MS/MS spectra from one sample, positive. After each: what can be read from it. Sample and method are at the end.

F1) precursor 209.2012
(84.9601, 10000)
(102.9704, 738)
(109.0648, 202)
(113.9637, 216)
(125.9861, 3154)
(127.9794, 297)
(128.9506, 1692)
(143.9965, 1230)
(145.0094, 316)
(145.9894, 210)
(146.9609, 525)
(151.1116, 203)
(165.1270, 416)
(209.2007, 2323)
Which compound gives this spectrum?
No confident match or formula. Retention 1951 s.

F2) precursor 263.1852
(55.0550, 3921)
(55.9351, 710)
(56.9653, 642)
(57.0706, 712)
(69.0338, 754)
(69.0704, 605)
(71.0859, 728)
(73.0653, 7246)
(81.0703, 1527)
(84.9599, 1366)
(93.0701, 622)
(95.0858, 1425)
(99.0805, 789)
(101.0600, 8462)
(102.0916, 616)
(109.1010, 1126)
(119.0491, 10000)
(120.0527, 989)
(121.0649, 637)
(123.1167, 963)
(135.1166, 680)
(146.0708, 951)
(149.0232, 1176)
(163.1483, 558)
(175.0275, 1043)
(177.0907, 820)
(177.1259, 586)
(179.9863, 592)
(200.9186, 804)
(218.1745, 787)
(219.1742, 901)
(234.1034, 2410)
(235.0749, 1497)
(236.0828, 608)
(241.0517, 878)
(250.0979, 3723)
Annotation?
Main product ions: 119.0491 C8H7O+, 101.0600 C5H9O2+, 95.0858 C7H11+, 81.0703 C6H9+, 73.0653 C4H9O+, 55.0550 C4H7+. The ion is C13H27O5+. Confidence 0.98. Retention 1961 s.

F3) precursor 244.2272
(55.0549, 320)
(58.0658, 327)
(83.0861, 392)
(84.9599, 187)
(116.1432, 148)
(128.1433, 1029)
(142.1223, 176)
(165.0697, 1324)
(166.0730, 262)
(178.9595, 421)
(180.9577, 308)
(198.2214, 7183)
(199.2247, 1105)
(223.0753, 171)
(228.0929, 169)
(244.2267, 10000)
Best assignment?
Main product ions: 198.2214 C13H28N+, 128.1433 C8H18N+. C14H30NO2+; most likely C14H29NO2 as [M+H]+. No structure assigned. Confidence 0.99. Retention 1970 s.

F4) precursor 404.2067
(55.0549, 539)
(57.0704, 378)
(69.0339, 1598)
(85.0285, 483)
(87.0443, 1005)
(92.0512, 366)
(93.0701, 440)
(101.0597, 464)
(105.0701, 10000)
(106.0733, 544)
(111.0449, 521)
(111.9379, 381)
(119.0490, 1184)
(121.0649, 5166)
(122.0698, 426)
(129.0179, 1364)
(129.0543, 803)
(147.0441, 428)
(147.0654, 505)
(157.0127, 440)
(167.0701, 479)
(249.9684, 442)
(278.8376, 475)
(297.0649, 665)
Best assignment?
Main product ions: 129.0179 C5H5O4+, 121.0649 C8H9O+, 119.0490 C8H7O+, 105.0701 C8H9+, 87.0443 C4H7O2+, 69.0339 C4H5O+. C22H30NO6+; most likely C22H26O6 as [M+NH4]+. No structure assigned. Confidence 0.94. Retention 1974 s.
Possible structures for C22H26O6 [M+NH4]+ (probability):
Cc1ccc(C2OC3COC(c4ccc(C)cc4)OC3C(C(O)CO)O2)cc1 0.47
Cc1ccc(C2OCC(C(O)C(O)C3COC(c4ccc(C)cc4)O3)O2)cc1 0.09
Cc1ccccc1C1OC2COC(c3ccccc3C)OC2C(C(O)CO)O1 0.04
Cc1ccc(C2OCC(C3OC(c4ccc(C)cc4)OC3C(O)CO)O2)cc1 0.03
not listed 0.37

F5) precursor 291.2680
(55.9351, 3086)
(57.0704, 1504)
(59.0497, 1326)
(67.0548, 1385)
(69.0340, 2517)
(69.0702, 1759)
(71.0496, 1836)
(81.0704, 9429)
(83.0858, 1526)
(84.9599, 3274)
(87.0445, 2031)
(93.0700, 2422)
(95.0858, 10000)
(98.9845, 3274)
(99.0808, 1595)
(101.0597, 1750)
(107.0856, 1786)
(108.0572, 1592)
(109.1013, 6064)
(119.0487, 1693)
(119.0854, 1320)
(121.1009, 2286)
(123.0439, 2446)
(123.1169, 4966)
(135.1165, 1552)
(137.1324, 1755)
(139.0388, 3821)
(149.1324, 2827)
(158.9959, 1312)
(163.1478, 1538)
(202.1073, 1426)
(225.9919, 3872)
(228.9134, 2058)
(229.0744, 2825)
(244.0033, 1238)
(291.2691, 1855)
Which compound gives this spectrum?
Fragment formulas: 149.1324 C11H17+, 123.1169 C9H15+, 109.1013 C8H13+, 95.0858 C7H11+, 81.0704 C6H9+, 69.0340 C4H5O+. The ion is C20H35O+. Confidence 1.00. Retention 1977 s.
Possible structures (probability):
Sclareol, C=CC(C)(O)CCC1C(C)(O)CCC2C(C)(C)CCCC21C as [M+H-H2O]+ 0.25
Abienol, C=CC(C)=CCC1C(C)(O)CCC2C(C)(C)CCCC21C as [M+H]+ 0.08
Labdane F2, C=CC(=C)CCC1C(C)(O)CCC2C(C)(C)CCCC21C as [M+H]+ 0.03
not listed 0.64

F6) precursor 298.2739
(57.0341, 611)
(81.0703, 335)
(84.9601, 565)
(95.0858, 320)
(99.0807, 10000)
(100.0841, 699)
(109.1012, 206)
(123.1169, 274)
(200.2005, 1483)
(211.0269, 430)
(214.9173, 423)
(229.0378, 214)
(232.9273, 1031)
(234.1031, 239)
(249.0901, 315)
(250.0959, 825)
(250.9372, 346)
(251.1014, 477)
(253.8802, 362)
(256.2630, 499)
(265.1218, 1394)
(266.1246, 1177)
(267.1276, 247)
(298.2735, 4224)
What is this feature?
Main product ions: 256.2630 C16H34NO+, 200.2005 C12H26NO+, 99.0807 C6H11O+, 57.0341 C3H5O+. The ion is C18H36NO2+. Confidence 0.99. Retention 1997 s.

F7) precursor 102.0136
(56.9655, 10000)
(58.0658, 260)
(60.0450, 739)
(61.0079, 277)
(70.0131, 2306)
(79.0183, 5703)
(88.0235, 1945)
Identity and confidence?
Unassigned. Retention 1999 s.

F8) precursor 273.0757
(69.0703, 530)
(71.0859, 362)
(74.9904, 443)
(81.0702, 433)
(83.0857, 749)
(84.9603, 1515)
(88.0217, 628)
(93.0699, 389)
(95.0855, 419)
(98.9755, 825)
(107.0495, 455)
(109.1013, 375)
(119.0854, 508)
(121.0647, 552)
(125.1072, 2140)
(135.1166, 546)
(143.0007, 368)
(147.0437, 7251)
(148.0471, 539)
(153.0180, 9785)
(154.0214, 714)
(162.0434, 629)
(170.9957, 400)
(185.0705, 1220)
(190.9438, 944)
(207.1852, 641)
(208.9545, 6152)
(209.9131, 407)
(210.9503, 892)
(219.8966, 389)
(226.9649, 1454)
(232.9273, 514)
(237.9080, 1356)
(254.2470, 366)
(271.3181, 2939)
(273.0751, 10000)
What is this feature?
Fragment formulas: 153.0180 C7H5O4+, 147.0437 C9H7O2+, 121.0647 C8H9O+. C15H13O5+; most likely C15H12O5 as [M+H]+. No structure assigned. Confidence 0.98. Retention 2012 s.
Possible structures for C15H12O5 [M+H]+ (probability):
Naringenin chalcone, O=C(C=Cc1ccc(O)cc1)c1c(O)cc(O)cc1O 0.09
naringenin, O=C1CC(c2ccc(O)cc2)Oc2cc(O)cc(O)c21 0.08
not listed 0.83

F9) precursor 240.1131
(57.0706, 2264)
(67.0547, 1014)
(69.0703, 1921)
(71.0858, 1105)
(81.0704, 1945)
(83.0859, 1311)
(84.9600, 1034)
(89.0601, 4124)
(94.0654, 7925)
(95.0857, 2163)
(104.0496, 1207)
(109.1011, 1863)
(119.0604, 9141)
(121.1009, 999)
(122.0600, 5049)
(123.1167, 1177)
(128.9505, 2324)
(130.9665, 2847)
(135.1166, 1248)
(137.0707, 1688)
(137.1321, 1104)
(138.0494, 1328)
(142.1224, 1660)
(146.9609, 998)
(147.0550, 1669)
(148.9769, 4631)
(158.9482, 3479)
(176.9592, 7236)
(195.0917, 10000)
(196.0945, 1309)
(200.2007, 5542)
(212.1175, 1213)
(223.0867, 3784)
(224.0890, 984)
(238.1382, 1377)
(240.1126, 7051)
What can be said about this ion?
Main product ions: 195.0917 C13H11N2+, 119.0604 C7H7N2+, 94.0654 C6H8N+. C14H14N3O+; most likely C14H13N3O as [M+H]+. No structure assigned. Confidence 0.91. Retention 2014 s.

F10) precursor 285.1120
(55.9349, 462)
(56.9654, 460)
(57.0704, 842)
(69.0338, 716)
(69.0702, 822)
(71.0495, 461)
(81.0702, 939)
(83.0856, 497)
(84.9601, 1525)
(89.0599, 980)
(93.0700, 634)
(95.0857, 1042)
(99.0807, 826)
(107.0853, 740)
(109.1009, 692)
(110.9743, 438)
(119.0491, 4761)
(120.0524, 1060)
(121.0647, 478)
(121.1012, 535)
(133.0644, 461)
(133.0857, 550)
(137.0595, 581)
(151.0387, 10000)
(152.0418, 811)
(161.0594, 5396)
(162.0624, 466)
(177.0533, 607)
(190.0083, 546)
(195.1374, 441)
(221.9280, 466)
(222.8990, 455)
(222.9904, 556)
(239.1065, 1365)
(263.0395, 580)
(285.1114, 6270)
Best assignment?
Peaks explained: 161.0594 C10H9O2+, 151.0387 C8H7O3+, 119.0491 C8H7O+. C17H17O4+; most likely C17H16O4 as [M+H]+. No structure assigned. Confidence 0.95. Retention 2030 s.

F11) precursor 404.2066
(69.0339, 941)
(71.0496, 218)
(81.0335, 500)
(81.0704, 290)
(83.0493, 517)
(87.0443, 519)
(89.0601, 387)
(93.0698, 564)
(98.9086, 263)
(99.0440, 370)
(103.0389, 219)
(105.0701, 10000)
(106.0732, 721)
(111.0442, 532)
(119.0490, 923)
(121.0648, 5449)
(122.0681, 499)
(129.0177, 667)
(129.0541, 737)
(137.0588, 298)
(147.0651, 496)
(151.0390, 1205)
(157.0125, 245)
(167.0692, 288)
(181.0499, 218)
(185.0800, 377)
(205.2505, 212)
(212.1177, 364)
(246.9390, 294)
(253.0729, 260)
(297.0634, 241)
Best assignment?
Peaks explained: 121.0648 C8H9O+, 105.0701 C8H9+. C22H30NO6+; most likely C22H26O6 as [M+NH4]+. No structure assigned. Confidence 0.94. Retention 2032 s.
Possible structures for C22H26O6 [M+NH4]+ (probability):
Cc1ccc(C2OC3COC(c4ccc(C)cc4)OC3C(C(O)CO)O2)cc1 0.47
Cc1ccc(C2OCC(C(O)C(O)C3COC(c4ccc(C)cc4)O3)O2)cc1 0.09
Cc1ccccc1C1OC2COC(c3ccccc3C)OC2C(C(O)CO)O1 0.04
Cc1ccc(C2OCC(C3OC(c4ccc(C)cc4)OC3C(O)CO)O2)cc1 0.03
not listed 0.37

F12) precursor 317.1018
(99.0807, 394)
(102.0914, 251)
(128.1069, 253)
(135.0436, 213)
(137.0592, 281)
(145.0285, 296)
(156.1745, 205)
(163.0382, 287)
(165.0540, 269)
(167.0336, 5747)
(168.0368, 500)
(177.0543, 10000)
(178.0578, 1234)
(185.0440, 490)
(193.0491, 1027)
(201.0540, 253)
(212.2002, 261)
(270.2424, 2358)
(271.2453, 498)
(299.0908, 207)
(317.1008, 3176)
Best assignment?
Main product ions: 193.0491 C10H9O4+, 177.0543 C10H9O3+, 167.0336 C8H7O4+. C17H17O6+; most likely C17H16O6 as [M+H]+. No structure assigned. Confidence 0.95. Retention 2038 s.
Possible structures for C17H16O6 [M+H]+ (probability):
COc1cc(O)c(C(=O)C=Cc2ccc(O)c(OC)c2)c(O)c1 0.05
Eriodictyol 7,3'-dimethyl ether, COc1cc(O)c2c(c1)OC(c1ccc(O)c(OC)c1)CC2=O 0.05
not listed 0.90

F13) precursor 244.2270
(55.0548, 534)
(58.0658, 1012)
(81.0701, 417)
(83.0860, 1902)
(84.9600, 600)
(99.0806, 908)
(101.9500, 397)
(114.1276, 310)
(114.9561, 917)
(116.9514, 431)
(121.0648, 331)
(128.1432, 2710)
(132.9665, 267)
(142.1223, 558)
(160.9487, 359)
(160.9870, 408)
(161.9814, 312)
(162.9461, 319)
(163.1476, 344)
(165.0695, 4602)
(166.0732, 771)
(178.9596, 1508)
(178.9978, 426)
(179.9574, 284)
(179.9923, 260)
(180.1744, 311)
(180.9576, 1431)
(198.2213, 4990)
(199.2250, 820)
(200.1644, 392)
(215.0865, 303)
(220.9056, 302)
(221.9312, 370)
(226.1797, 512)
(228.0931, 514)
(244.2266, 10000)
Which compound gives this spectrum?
Peaks explained: 198.2213 C13H28N+, 128.1432 C8H18N+, 83.0860 C6H11+. C14H30NO2+; most likely C14H29NO2 as [M+H]+. No structure assigned. Confidence 0.97. Retention 2041 s.

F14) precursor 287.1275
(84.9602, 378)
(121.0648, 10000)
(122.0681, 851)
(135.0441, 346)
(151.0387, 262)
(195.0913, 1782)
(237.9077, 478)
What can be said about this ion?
C17H19O4+; most likely C17H18O4 as [M+H]+. No structure assigned. Confidence 0.96. Retention 2041 s.

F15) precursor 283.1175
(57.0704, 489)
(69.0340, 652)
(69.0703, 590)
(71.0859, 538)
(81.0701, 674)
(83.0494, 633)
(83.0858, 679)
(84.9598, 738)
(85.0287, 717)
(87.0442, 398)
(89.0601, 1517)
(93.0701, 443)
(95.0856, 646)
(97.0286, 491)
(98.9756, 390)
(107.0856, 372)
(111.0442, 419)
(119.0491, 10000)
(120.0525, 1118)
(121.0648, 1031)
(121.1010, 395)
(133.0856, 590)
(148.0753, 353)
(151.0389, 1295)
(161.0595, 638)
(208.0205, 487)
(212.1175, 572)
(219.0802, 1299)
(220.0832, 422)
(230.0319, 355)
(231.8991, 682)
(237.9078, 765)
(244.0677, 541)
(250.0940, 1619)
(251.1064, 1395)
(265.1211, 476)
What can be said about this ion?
Fragments: 151.0389 C8H7O3+, 119.0491 C8H7O+, 89.0601 C4H9O2+. C14H19O6+; most likely C14H18O6 as [M+H]+. No structure assigned. Likely class: Benzene and substituted derivatives. Confidence 0.96. Retention 2047 s.

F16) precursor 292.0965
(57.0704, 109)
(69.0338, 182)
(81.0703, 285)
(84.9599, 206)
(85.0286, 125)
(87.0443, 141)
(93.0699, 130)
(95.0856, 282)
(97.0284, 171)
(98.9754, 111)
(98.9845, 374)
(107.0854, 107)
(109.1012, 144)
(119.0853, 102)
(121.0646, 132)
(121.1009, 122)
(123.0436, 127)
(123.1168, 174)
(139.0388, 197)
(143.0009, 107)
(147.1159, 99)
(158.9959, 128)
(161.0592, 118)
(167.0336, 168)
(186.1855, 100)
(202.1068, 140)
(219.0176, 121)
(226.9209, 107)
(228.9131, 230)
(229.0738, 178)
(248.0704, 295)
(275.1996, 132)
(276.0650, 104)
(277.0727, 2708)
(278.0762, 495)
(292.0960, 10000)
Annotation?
Fragment formulas: 248.0704 C16H10NO2+, 139.0388 C7H7O3+, 69.0338 C4H5O+. C18H14NO3+; most likely C18H13NO3 as [M+H]+. No structure assigned. Confidence 0.94. Retention 2058 s.

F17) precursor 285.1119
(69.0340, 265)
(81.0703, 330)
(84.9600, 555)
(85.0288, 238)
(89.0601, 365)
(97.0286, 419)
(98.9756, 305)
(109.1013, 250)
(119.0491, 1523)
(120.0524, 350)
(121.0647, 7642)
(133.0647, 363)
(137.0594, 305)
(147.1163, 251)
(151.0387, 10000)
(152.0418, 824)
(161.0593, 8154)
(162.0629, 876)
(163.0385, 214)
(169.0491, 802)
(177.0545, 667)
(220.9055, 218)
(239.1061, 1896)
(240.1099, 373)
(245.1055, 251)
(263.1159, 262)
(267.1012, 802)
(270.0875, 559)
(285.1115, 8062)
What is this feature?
Main product ions: 161.0593 C10H9O2+, 151.0387 C8H7O3+, 121.0647 C8H9O+. C17H17O4+; most likely C17H16O4 as [M+H]+. No structure assigned. Confidence 0.96. Retention 2058 s.

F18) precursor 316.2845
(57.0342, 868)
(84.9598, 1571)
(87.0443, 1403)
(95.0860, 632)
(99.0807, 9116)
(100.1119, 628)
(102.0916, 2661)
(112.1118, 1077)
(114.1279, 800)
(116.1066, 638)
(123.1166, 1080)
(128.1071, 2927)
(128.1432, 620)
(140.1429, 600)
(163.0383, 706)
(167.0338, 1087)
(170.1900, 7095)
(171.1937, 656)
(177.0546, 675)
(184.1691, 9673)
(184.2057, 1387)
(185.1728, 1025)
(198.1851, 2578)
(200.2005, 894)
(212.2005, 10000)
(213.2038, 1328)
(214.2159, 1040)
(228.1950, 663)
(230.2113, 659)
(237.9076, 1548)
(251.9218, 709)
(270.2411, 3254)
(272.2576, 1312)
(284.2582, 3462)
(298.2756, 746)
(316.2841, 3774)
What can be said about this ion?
Fragments: 212.2005 C13H26NO+, 184.1691 C11H22NO+, 99.0807 C6H11O+. The ion is C18H38NO3+. Confidence 0.98. Retention 2073 s.

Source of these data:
Sample origin: Nelumbo nucifera
Instrument: Q Exactive
Study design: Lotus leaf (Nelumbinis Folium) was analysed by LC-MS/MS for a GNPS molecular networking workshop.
Material: leaf
Method: Q Exactive
Project: Workshop molecular network
Accession: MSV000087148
